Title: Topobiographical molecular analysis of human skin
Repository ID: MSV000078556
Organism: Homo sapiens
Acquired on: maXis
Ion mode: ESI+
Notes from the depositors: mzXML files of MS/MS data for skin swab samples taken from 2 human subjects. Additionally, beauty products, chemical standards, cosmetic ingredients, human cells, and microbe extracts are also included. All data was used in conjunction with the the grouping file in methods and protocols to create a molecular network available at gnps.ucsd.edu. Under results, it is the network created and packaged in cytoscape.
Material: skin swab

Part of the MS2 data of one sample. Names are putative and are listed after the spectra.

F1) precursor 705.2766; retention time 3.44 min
[137.0580, 8] C8H9O2+, [151.0732, 5] C9H11O2+, [153.0515, 6]
[163.0728, 6] C10H11O2+, [181.0482, 100] C9H9O4+, [182.0517, 11]
[199.0583, 11] C9H11O5+, [295.1411, 4], [327.1563, 9] C20H23O4+
[343.1011, 29] C15H19O9+, [344.1017, 11], [345.1642, 5]
[365.1343, 24], [366.1373, 7]
F2) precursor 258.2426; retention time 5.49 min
[105.0335, 7], [124.1179, 6], [149.0366, 6]
[163.0740, 38], [177.0975, 6], [183.1711, 11] C12H23O+ (loss of C3H9NO)
[203.1770, 8], [215.0216, 7], [215.1936, 6]
[240.2310, 98] C15H30NO+ (loss of H2O), [240.2681, 14], [241.2146, 30] C15H29O2+ (loss of NH3)
[242.2211, 14], [258.2402, 100] C15H32NO2+ (precursor)
F3) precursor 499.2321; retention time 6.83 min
[105.0325, 26] C7H5O+, [177.0902, 100] C11H13O2+, [178.0925, 17]
[179.1008, 9], [201.1148, 7], [297.1506, 8] C12H25O8+
[321.1652, 7], [377.1908, 17] C21H29O6+, [391.7250, 6]
[405.3221, 7], [417.3275, 12], [447.2110, 7]
[473.3035, 7], [497.2681, 17]
F4) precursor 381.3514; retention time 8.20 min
[129.0692, 5] C10H9+, [131.0827, 6], [133.0976, 7]
[145.1008, 18] C11H13+, [147.1145, 8] C11H15+, [159.1145, 13] C12H15+
[161.1303, 5] C12H17+, [173.1332, 9] C13H17+, [199.1482, 4] C15H19+
[213.1641, 5] C16H21+, [241.1907, 6], [255.2112, 7] C19H27+
[261.2549, 4] C19H33+, [381.3492, 100] C28H45+ (precursor)
F5) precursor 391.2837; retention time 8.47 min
[105.0679, 6] C8H9+, [111.0414, 4], [121.0262, 12] C7H5O2+
[145.1006, 10] C11H13+, [149.0223, 100] C8H5O3+, [150.0254, 9]
[157.0958, 6], [159.1216, 7], [167.0315, 18] C8H7O4+
[168.0365, 4], [251.0460, 7]
F6) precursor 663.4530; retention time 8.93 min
[251.0453, 17], [307.1065, 9], [327.0765, 67]
[328.0813, 9], [337.1037, 7], [383.1401, 54] C22H24O4P+
[384.1421, 13], [439.2038, 28] C26H32O4P+, [440.2091, 10]
[495.2576, 7] C30H40O4P+, [607.3890, 33] C38H56O4P+ (loss of C4H8), [608.3927, 13]
[661.4749, 15], [663.4507, 100] C42H64O4P+ (precursor)

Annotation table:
F1 (705.2766): C35H45O15+; most likely C35H44O15 as [M+H]+. No structure assigned. Likely class: Lignan glycosides.
Chance of each structure for C35H44O15 [M+H]+: COc1cc(CC(CO)C(CO)Cc2ccc(OC3OC(COC(=O)c4cc(OC)c(O)c(OC)c4)C(O)C(O)C3O)c(OC)c2)ccc1O (in silico) (0.16); none of these (0.84)
F2 (258.2426): Composition C15H32NO2+; not identified further.
F3 (499.2321): Composition C28H35O8+; not identified further. Another ion of the same compound would help confirm this.
F4 (381.3514): Composition C28H45+; not identified further. Likely class: Steroids and steroid derivatives.
F5 (391.2837): C24H39O4+; most likely C24H38O4 as [M+H]+. No structure assigned. Likely class: Benzene and substituted derivatives.
F6 (663.4530): Composition C42H64O4P+; not identified further. Likely class: Organic phosphoric acids and derivatives.
Chance of each structure for C42H63O4P [M+H]+: Tris(2,4-di-tert-butylphenyl)phosphate, CC(C)(C)c1ccc(OP(=O)(Oc2ccc(C(C)(C)C)cc2C(C)(C)C)Oc2ccc(C(C)(C)C)cc2C(C)(C)C)c(C(C)(C)C)c1 (0.10); tris(2,6-ditert-butylphenyl) phosphate, CC(C)(C)c1cccc(C(C)(C)C)c1OP(=O)(Oc1c(C(C)(C)C)cccc1C(C)(C)C)Oc1c(C(C)(C)C)cccc1C(C)(C)C (0.03); tris[2-(2,4,4-trimethylpentan-2-yl)phenyl] phosphate, CC(C)(C)CC(C)(C)c1ccccc1OP(=O)(Oc1ccccc1C(C)(C)CC(C)(C)C)Oc1ccccc1C(C)(C)CC(C)(C)C (0.03); none of these (0.84)
